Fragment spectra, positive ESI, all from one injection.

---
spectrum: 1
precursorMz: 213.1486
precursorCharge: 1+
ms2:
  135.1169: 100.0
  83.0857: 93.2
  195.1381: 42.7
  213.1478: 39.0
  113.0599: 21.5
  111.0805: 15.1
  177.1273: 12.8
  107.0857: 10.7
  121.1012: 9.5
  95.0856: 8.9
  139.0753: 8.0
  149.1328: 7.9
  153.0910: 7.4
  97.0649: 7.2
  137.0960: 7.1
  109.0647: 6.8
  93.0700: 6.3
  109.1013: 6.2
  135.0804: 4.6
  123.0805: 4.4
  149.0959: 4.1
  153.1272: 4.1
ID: Assigned ions: 195.1381 C12H19O2+, 135.1169 C10H15+, 113.0599 C6H9O2+, 83.0857 C6H11+. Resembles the [M+H-H2O]+ spectrum of 10-Hydroxydecanoic acid (O=C(O)CCCCCCCCCO, m/z 171.1380); the precursor differs by +C2H2O. Ion formula C12H21O3+. The scaffold is a hypothesis. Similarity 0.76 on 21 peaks. Retention 521 s.

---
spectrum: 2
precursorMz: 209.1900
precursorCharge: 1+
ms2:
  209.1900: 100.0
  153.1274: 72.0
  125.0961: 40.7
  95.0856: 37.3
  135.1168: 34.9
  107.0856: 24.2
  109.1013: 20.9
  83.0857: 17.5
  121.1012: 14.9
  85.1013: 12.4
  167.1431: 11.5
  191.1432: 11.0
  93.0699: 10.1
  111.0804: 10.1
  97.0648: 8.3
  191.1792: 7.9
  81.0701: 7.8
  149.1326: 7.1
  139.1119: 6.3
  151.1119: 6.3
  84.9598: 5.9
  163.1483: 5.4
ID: Ion formula C14H25O+; adduct and structure open. (p = 1.00). Retention 565 s.

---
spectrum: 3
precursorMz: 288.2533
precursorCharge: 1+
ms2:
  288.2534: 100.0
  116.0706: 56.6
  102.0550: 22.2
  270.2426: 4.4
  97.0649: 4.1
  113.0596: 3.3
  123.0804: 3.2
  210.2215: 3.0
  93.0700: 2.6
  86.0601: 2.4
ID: Ion formula C16H34NO3+; adduct and structure open. (p = 1.00). Retention 541 s.

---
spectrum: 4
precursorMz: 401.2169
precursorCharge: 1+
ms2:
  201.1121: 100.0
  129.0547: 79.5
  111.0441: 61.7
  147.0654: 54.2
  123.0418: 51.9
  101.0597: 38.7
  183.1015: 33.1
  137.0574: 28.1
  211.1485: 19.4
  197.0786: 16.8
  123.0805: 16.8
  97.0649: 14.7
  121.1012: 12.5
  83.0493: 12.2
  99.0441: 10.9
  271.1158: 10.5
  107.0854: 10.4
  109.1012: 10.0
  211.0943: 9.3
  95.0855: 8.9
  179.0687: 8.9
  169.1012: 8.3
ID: Ion formula C20H33O8+; adduct and structure open. (p = 0.99). Retention 573 s.

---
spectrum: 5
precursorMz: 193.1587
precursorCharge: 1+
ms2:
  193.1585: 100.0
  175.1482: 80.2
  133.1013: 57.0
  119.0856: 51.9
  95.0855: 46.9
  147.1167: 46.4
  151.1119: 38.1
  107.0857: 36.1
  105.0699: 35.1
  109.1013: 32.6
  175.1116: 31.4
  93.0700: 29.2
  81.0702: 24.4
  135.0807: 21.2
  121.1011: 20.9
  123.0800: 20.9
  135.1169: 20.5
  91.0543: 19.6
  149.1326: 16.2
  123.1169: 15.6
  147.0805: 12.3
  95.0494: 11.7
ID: Ion formula C13H21O+; adduct and structure open. May be an in-source fragment. (p = 1.00). Retention 563 s.

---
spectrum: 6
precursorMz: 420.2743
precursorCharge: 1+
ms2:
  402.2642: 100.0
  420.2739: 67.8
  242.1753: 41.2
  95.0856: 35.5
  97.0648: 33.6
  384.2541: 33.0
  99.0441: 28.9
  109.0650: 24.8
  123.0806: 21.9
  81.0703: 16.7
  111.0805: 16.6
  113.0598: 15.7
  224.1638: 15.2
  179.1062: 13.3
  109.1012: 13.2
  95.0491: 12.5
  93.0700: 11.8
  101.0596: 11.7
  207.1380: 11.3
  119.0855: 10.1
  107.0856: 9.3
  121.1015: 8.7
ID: Ion formula C24H38NO5+; adduct and structure open. (p = 0.99). Retention 537 s.

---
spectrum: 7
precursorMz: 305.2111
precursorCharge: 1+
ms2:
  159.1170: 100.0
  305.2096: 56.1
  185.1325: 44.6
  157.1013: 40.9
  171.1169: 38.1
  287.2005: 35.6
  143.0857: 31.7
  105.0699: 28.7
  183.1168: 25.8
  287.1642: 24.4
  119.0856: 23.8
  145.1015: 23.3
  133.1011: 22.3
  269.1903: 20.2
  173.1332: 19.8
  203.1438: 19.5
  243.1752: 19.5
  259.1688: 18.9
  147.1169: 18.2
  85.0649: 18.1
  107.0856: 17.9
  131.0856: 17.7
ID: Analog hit: Damsin | C=C1C(=O)OC2C1CCC(C)C1CCC(=O)C12C | [M+H]+ | delta +56.0626 | +C4H8. So [M+H]+ of C19H28O3. The scaffold is a hypothesis. Retention 560 s.

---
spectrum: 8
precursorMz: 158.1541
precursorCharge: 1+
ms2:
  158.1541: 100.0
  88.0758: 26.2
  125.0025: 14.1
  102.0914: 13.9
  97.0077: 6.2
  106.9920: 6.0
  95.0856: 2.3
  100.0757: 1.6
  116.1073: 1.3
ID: C9H20NO+; most likely C9H19NO as [M+H]+. No structure assigned. (p = 0.95). Retention 483 s.
Chance of each structure for C9H19NO [M+H]+: Nonanamide, CCCCCCCCC(N)=O 0.30 | something else 0.70

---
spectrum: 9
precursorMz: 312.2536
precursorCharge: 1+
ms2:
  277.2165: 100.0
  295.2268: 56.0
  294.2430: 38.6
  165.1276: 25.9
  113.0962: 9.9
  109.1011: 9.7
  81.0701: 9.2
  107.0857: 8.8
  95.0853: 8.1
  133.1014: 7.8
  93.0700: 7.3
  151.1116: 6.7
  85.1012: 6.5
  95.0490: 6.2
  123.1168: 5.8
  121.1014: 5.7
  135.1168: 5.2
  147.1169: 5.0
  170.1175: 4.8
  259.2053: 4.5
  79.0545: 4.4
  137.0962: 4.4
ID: Fragments: 295.2268 C18H31O3+, 294.2430 C18H32NO2+, 277.2165 C18H29O2+. Ion formula C18H34NO3+; adduct and structure open. (p = 1.00). Retention 575 s.

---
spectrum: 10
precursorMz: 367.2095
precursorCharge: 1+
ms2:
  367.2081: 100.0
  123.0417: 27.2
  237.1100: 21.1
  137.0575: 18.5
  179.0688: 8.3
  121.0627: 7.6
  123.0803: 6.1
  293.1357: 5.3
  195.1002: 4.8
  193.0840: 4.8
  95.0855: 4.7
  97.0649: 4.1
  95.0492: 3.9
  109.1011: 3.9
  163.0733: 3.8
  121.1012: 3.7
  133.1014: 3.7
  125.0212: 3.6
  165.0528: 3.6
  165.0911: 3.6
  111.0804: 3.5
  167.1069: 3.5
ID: Fragments: 237.1100 C11H18NaO4+, 123.0417 C5H8NaO2+. C18H32NaO6+; most likely C18H32O6 as [M+Na]+. No structure assigned. (p = 0.94). Retention 576 s.

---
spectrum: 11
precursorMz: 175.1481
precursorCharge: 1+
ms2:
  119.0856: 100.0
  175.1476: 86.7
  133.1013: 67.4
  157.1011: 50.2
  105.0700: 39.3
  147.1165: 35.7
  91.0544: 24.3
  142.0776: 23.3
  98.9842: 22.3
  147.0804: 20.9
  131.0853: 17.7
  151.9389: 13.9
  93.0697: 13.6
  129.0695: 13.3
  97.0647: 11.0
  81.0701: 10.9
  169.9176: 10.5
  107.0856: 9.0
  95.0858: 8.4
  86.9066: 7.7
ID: Ion formula C13H19+; adduct and structure open. May be an in-source fragment. (p = 0.99). Retention 564 s.

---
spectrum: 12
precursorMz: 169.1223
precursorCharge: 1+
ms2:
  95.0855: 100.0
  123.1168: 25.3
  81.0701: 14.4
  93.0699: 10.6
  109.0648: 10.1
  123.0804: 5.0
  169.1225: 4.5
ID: Ion formula C10H17O2+; adduct and structure open. (p = 1.00). Retention 464 s.

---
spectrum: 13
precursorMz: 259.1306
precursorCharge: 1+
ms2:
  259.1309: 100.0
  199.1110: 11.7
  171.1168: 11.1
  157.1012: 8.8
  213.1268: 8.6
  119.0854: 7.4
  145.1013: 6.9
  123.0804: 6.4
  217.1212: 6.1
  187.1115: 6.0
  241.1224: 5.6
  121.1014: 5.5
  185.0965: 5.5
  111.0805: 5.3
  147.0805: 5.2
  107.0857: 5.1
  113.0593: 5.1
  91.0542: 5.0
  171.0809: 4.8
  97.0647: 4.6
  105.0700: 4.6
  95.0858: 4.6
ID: Ion formula C14H20NaO3+; adduct and structure open. Another ion of the same compound would help confirm this. (p = 0.98). Retention 542 s.

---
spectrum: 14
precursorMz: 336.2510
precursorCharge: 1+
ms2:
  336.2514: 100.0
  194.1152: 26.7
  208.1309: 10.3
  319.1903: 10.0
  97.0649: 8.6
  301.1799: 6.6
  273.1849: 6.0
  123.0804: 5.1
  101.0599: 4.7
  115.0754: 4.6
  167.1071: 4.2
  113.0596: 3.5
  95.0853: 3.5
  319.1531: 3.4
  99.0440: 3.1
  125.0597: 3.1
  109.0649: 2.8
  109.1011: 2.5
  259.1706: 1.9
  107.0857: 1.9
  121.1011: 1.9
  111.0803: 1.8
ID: Ion formula C18H35NNaO3+; adduct and structure open. Another ion of the same compound would help confirm this. (p = 0.93). Retention 570 s.

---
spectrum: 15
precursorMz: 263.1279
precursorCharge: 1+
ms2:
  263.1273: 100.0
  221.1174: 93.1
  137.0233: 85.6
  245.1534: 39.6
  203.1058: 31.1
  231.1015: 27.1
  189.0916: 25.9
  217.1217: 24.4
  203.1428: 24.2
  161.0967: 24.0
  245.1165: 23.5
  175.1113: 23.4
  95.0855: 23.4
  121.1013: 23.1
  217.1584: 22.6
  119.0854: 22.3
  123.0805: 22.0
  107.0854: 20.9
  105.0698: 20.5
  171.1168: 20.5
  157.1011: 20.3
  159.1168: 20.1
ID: Fragments: 221.1174 C13H17O3+, 203.1058 C13H15O2+, 137.0233 C7H5O3+. Ion formula C15H19O4+; adduct and structure open. (p = 1.00). Retention 538 s.

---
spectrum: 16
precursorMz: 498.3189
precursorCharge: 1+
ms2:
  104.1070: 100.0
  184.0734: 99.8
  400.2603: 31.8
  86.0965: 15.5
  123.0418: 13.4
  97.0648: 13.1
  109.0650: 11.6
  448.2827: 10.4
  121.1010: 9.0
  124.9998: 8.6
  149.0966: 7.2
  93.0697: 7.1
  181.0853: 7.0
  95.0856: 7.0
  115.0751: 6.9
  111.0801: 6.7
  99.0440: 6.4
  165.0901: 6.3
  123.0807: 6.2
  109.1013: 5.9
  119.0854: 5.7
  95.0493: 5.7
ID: C23H49NO8P+; most likely C23H48NO8P as [M+H]+. No structure assigned. Class: Glycerophospholipids. (p = 0.93). Retention 569 s.

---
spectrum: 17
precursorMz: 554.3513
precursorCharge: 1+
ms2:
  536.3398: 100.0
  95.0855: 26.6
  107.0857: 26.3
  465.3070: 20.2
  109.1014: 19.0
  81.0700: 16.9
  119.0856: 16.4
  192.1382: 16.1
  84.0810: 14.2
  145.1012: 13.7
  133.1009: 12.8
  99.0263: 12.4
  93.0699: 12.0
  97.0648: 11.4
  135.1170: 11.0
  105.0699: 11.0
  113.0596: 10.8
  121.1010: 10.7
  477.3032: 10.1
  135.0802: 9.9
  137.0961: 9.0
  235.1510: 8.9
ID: Main product ions: 536.3398 C30H50NO5S+, 109.1014 C8H13+, 107.0857 C8H11+, 95.0855 C7H11+. Tentative composition C30H52NO6S+. (p = 0.89). Retention 469 s.

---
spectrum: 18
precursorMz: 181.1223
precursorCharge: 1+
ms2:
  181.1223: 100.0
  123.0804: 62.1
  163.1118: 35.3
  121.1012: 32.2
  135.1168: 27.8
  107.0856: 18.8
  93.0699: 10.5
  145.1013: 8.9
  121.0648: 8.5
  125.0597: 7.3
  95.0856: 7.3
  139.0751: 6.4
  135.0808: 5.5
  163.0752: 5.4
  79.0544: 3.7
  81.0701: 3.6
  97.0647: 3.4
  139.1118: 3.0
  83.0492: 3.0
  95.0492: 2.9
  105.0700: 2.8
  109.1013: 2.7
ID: Fragments: 163.1118 C11H15O+, 135.1168 C10H15+, 121.1012 C9H13+. Ion formula C11H17O2+; adduct and structure open. (p = 1.00). Retention 477 s.

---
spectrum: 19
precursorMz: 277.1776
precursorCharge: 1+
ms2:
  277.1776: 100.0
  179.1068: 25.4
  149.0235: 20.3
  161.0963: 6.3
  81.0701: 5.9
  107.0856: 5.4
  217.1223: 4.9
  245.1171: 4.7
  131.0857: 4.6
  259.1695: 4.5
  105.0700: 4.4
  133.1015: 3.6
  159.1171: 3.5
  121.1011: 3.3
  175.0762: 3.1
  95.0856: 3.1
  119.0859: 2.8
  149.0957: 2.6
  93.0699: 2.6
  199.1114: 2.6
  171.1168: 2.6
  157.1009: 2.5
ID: Ion formula C15H26NaO3+; adduct and structure open. Another ion of the same compound would help confirm this. (p = 0.98). Retention 558 s.

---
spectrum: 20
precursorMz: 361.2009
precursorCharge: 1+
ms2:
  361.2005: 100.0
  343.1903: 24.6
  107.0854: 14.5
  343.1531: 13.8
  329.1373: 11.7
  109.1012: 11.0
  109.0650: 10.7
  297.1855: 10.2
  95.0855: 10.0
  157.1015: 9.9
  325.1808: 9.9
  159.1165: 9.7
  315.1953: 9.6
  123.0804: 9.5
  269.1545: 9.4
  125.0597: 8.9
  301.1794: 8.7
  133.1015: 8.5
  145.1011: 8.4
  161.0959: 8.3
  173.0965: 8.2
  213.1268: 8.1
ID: Ion formula C21H29O5+; adduct and structure open. (p = 0.99). Retention 517 s.

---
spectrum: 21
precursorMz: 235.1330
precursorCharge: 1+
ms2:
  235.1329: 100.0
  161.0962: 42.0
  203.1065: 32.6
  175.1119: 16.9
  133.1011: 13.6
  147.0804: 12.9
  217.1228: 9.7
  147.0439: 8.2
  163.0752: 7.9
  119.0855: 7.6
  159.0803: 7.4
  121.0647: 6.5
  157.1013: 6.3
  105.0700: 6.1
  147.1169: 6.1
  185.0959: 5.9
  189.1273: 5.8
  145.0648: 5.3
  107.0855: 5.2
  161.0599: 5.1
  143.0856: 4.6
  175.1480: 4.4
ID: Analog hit: Eremofortin B | CC(C)=C1CC2(C)C(=CC1=O)C1OC1C(O)C2C | [M+H]+ | delta -14.0157 | -CH2. That gives C14H18O3 ([M+H]+). The link is tentative. Retention 504 s.

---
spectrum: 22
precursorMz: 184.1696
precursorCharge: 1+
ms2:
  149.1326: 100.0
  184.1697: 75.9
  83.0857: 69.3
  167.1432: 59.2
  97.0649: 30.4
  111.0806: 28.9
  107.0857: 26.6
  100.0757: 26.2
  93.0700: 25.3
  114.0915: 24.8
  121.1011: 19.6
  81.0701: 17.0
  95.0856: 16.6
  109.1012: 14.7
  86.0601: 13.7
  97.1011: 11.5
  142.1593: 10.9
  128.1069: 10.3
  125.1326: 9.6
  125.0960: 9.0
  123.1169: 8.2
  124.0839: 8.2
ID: Ion formula C11H22NO+; adduct and structure open. (p = 1.00). Retention 543 s.

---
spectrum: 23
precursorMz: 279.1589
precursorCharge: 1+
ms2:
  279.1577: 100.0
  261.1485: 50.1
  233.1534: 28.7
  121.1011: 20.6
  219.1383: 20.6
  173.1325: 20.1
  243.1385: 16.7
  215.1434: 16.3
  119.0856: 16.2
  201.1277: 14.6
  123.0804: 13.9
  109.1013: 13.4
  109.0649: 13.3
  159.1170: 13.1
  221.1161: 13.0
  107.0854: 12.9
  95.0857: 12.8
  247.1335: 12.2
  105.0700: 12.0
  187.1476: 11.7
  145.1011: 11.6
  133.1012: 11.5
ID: Assigned ions: 261.1485 C16H21O3+, 233.1534 C15H21O2+. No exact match. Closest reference: parthenolide, C=C1C(=O)OC2C1CCC(C)=CCCC1(C)OC21 ([M+H]+ 249.1485), shifted by +30.0106 (+CH2O). Ion C16H23O4+, neutral C16H22O4. Treat the relationship as a lead only. Retention 497 s.

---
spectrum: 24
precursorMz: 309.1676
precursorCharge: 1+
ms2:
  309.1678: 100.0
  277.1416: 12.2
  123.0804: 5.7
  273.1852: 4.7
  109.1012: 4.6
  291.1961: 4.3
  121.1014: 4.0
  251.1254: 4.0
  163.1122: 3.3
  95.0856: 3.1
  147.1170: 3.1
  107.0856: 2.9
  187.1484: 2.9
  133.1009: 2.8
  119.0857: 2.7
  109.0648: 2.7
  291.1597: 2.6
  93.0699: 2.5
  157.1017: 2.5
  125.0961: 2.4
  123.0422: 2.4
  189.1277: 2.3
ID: Ion formula C15H26NaO5+; adduct and structure open. Another ion of the same compound would help confirm this. (p = 0.94). Retention 544 s.

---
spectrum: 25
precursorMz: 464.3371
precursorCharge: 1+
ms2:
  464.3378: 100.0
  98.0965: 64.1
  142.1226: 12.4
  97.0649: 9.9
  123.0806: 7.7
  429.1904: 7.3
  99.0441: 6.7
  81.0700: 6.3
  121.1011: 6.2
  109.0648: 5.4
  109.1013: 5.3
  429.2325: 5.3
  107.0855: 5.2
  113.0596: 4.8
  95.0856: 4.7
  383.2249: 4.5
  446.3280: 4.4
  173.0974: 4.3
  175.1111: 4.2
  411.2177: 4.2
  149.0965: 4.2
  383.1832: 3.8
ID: Fragment formulas: 142.1226 C8H16NO+, 98.0965 C6H12N+, 97.0649 C6H9O+. C27H46NO5+; most likely C27H45NO5 as [M+H]+. No structure assigned. (p = 0.86). Retention 469 s.

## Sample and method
Source given for the study: environmental samples
Mass spectrometer: Q Exactive
Study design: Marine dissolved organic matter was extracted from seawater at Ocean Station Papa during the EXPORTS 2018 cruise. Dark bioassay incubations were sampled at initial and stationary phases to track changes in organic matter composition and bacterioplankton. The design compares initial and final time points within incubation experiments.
Run details: setting: dark incubation experiment; extract: PPL solid-phase extraction, methanol eluate; material: seawater dissolved organic matter extract; time: initial
Data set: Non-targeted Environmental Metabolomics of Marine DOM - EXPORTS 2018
